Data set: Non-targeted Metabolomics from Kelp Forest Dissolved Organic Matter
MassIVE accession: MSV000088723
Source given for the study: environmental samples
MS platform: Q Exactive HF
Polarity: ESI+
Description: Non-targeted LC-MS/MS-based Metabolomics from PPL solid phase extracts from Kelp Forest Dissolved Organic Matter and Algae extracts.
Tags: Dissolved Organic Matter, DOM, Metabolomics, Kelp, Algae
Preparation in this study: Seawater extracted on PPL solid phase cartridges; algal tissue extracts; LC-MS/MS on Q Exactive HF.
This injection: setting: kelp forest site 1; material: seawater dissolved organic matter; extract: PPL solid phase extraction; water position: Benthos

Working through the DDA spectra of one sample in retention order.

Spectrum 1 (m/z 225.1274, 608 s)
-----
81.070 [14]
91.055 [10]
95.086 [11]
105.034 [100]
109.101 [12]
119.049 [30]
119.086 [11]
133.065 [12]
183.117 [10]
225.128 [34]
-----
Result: Ion formula C16H17O+; adduct and structure open. Confidence 1.00.
Annotated peaks: 225.128 precursor | 183.117 C14H15+ loss of C2H2O | 133.065 C9H9O+ loss of C7H8 | 119.086 C9H11+ | 119.049 C8H7O+ | 109.101 C8H13+ | 105.034 C7H5O+ | 95.086 C7H11+ | 91.055 C7H7+ | 81.070 C6H9+

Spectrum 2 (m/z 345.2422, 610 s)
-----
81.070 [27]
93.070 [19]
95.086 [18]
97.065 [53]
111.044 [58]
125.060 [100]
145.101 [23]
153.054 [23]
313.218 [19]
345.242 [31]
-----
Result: Ion formula C22H33O3+; adduct and structure open. Confidence 0.99.
Annotated peaks: 345.242 precursor | 153.054 C8H9O3+ | 145.101 C11H13+ | 125.060 C7H9O2+ | 111.044 C6H7O2+ | 97.065 C6H9O+ | 95.086 C7H11+ | 93.070 C7H9+ | 81.070 C6H9+

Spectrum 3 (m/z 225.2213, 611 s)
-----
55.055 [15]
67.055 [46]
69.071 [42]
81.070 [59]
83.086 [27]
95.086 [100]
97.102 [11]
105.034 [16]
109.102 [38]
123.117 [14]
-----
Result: Ion formula C15H29O+; adduct and structure open. Confidence 1.00.
Annotated peaks: 123.117 C9H15+ | 109.102 C8H13+ | 97.102 C7H13+ | 95.086 C7H11+ | 83.086 C6H11+ | 81.070 C6H9+ | 69.071 C5H9+ | 67.055 C5H7+ | 55.055 C4H7+

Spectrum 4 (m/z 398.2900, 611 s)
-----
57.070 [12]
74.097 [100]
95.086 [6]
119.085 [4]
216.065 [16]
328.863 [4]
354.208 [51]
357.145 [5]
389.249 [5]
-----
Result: Ion formula C22H40NO5+; adduct and structure open. Confidence 0.97.
Annotated peaks: 119.085 C9H11+ | 95.086 C7H11+ | 74.097 C4H12N+ | 57.070 C4H9+

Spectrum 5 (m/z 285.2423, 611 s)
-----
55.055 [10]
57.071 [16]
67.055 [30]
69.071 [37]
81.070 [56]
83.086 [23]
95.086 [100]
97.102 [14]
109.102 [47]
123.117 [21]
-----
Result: Ion formula C17H33O3+; adduct and structure open. Confidence 0.99.
Annotated peaks: 123.117 C9H15+ | 109.102 C8H13+ | 97.102 C7H13+ | 95.086 C7H11+ | 83.086 C6H11+ | 81.070 C6H9+ | 69.071 C5H9+ | 67.055 C5H7+ | 57.071 C4H9+ | 55.055 C4H7+

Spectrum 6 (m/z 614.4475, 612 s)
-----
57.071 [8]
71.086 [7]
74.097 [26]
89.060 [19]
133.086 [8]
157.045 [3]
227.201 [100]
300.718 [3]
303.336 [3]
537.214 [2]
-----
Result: Ion formula C30H64NO11+; adduct and structure open. Class: Fatty Acyls. Confidence 1.00.
Annotated peaks: 227.201 C14H27O2+ | 133.086 C6H13O3+ | 89.060 C4H9O2+ | 71.086 C5H11+ | 57.071 C4H9+

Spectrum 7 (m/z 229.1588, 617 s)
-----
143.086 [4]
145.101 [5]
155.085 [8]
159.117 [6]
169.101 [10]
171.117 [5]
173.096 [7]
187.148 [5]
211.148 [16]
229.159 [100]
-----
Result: Ion formula C16H21O+; adduct and structure open. Confidence 1.00.
Annotated peaks: 229.159 precursor | 211.148 C16H19+ loss of H2O | 187.148 C14H19+ loss of C2H2O | 173.096 C12H13O+ loss of C4H8 | 171.117 C13H15+ loss of C3H6O | 169.101 C13H13+ loss of C3H8O | 159.117 C12H15+ loss of C4H6O | 155.085 C12H11+ loss of C4H10O | 145.101 C11H13+ loss of C5H8O | 143.086 C11H11+ loss of C5H10O

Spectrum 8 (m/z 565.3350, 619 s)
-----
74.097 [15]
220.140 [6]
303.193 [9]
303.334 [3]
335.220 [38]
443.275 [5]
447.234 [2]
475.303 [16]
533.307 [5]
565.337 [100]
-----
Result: Likely formula C29H50O9 ([M+Na]+, ion C29H50NaO9+). Confidence 0.93.
Annotated peaks: 565.337 precursor | 475.303 C26H44NaO6+ loss of C3H6O3 | 335.220 C18H32NaO4+ | 303.193 C17H28NaO3+

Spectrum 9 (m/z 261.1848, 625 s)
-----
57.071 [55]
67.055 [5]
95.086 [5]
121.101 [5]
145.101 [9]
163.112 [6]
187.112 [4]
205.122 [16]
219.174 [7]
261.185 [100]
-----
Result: Likely formula C17H24O2 ([M+H]+, ion C17H25O2+). Confidence 0.90.
Annotated peaks: 261.185 precursor | 219.174 C15H23O+ loss of C2H2O | 205.122 C13H17O2+ loss of C4H8 | 187.112 C13H15O+ loss of C4H10O | 163.112 C11H15O+ loss of C6H10O | 145.101 C11H13+ | 121.101 C9H13+ | 95.086 C7H11+ | 67.055 C5H7+ | 57.071 C4H9+

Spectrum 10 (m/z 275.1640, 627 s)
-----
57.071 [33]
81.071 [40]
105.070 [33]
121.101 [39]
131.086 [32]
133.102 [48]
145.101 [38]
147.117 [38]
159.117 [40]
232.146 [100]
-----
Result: Ion formula C17H23O3+; adduct and structure open. Confidence 0.95.
Annotated peaks: 232.146 C15H20O2+• | 159.117 C12H15+ | 147.117 C11H15+ | 145.101 C11H13+ | 133.102 C10H13+ | 131.086 C10H11+ | 121.101 C9H13+ | 105.070 C8H9+ | 81.071 C6H9+ | 57.071 C4H9+

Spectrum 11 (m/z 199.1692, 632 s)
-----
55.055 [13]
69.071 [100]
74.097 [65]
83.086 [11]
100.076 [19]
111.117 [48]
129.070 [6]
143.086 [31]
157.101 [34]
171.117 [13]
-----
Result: Ion formula C12H23O2+; adduct and structure open. Confidence 0.98.
Annotated peaks: 111.117 C8H15+ loss of C4H8O2 | 83.086 C6H11+ | 69.071 C5H9+ | 55.055 C4H7+
Candidates, with the chance of each: 12% CC(C)C(=O)OCC(C)(C)C(O)C(C)C as [M+H-H2O]+ | 3% [(E)-6-methylhept-4-enyl] 2-methylpropanoate, CC(C)C=CCCCOC(=O)C(C)C as [M+H]+ | 85% other

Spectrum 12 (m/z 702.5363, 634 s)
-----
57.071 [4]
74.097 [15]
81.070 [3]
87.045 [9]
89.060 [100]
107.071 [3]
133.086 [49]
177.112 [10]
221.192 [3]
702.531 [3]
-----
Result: Likely formula C35H72O12 ([M+NH4]+, ion C35H76NO12+). Class: Organooxygen compounds. Confidence 0.91.
Annotated peaks: 702.531 precursor | 177.112 C8H17O4+ | 133.086 C6H13O3+ | 89.060 C4H9O2+ | 87.045 C4H7O2+
Candidates for C35H72O12 [M+NH4]+, with the chance of each: 30% CCCCCCCCCCCCCOCCOCCOCCOCCOCCOCCOCCOCCOCCOCCOCCO | 8% CC(C)CCCCCCCCCCOCCOCCOCCOCCOCCOCCOCCOCCOCCOCCOCCO | 62% other

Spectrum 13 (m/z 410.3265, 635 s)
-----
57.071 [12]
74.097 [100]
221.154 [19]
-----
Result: Ion formula C24H44NO4+; adduct and structure open. Confidence 0.99.
Annotated peaks: 221.154 C14H21O2+ | 74.097 C4H12N+ | 57.071 C4H9+

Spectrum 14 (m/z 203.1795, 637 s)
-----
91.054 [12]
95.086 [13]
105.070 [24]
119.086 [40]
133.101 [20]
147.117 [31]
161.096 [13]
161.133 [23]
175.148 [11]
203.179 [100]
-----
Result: Ion formula C15H23+; adduct and structure open. Confidence 1.00.
Annotated peaks: 203.179 precursor | 175.148 C13H19+ loss of C2H4 | 161.133 C12H17+ loss of C3H6 | 147.117 C11H15+ loss of C4H8 | 133.101 C10H13+ loss of C5H10 | 119.086 C9H11+ loss of C6H12 | 105.070 C8H9+ loss of C7H14 | 95.086 C7H11+ | 91.054 C7H7+

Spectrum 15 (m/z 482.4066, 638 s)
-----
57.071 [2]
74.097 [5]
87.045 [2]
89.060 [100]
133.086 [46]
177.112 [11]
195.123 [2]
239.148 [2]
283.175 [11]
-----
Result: Likely formula C25H52O7 ([M+NH4]+, ion C25H56NO7+). Class: Organooxygen compounds. Confidence 0.93.
Annotated peaks: 283.175 C12H27O7+
Candidates for C25H52O7 [M+NH4]+, with the chance of each: 21% CCCCCCCCCCCCCOCCOCCOCCOCCOCCOCCO | 12% CCCCCCCCCCCC(C)OCCOCCOCCOCCOCCOCCO (in silico) | 3% CC(C)CCCCCCCCCCOCCOCCOCCOCCOCCOCCO | 64% other

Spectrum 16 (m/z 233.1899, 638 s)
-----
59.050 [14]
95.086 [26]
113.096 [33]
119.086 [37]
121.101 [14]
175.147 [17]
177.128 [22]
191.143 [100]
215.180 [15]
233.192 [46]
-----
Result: Ion formula C16H25O+; adduct and structure open. Confidence 1.00.
Annotated peaks: 233.192 precursor | 215.180 C16H23+ loss of H2O | 191.143 C13H19O+ loss of C3H6 | 177.128 C12H17O+ loss of C4H8 | 121.101 C9H13+ | 119.086 C9H11+ | 113.096 C7H13O+ | 95.086 C7H11+ | 59.050 C3H7O+

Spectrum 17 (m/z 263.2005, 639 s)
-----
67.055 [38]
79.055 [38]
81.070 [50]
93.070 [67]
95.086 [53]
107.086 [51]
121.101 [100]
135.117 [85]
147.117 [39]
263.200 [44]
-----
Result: Ion formula C17H27O2+; adduct and structure open. Confidence 1.00.
Annotated peaks: 263.200 precursor | 147.117 C11H15+ | 135.117 C10H15+ | 121.101 C9H13+ | 107.086 C8H11+ | 95.086 C7H11+ | 93.070 C7H9+ | 81.070 C6H9+ | 79.055 C6H7+ | 67.055 C5H7+

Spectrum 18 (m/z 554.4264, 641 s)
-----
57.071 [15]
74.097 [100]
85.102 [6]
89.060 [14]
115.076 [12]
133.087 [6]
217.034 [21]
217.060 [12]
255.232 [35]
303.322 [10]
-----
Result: Ion formula C28H60NO9+; adduct and structure open. Confidence 0.98.
Annotated peaks: 255.232 C16H31O2+ | 133.087 C6H13O3+ | 115.076 C6H11O2+ | 89.060 C4H9O2+ | 85.102 C6H13+ | 57.071 C4H9+

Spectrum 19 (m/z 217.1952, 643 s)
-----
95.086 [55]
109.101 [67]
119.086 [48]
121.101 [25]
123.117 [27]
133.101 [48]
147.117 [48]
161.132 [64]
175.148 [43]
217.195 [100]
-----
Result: Ion formula C16H25+; adduct and structure open. Confidence 1.00.
Annotated peaks: 217.195 precursor | 175.148 C13H19+ loss of C3H6 | 161.132 C12H17+ loss of C4H8 | 147.117 C11H15+ loss of C5H10 | 133.101 C10H13+ loss of C6H12 | 123.117 C9H15+ loss of C7H10 | 121.101 C9H13+ loss of C7H12 | 119.086 C9H11+ loss of C7H14 | 109.101 C8H13+ | 95.086 C7H11+

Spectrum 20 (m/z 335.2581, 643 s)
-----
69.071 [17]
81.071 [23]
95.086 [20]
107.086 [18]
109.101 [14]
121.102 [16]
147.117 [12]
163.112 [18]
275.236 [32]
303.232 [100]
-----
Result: Ion formula C21H35O3+; adduct and structure open. Confidence 1.00.
Annotated peaks: 303.232 C20H31O2+ loss of CH4O | 163.112 C11H15O+ | 147.117 C11H15+ | 121.102 C9H13+ | 109.101 C8H13+ | 107.086 C8H11+ | 95.086 C7H11+ | 81.071 C6H9+ | 69.071 C5H9+
